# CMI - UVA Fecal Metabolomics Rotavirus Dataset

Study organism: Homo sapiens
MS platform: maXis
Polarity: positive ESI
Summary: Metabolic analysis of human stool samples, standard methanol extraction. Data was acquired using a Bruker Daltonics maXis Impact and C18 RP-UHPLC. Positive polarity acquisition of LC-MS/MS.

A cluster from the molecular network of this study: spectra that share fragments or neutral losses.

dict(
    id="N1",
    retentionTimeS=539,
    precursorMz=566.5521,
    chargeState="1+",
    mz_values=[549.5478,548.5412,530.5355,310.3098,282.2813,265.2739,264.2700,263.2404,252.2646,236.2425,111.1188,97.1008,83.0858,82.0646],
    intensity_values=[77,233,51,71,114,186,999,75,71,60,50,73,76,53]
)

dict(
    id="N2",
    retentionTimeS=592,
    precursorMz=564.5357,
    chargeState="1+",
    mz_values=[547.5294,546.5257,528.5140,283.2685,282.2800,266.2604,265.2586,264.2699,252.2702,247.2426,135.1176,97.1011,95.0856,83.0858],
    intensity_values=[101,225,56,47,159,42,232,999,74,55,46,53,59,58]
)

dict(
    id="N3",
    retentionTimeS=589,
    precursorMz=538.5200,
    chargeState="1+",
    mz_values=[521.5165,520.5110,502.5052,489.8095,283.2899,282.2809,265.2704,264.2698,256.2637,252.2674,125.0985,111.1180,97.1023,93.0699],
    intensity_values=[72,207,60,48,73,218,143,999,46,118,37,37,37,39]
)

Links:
N1 vs N2: delta m/z 2.0164, +H2
N1 vs N3: delta m/z 28.0321, +C2H4

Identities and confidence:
N2: Head-group and chain ions give ceramide: Cer 18:1;O2/18:1, C36H69NO3, [M+H]+. Double-bond positions are not determined.
N1: Lipid: Cer 18:1;O2/18:0 (C36H71NO3, [M+H]+).
N3: ceramide; Cer 18:1;O2/16:0; C34H67NO3; [M+H]+.
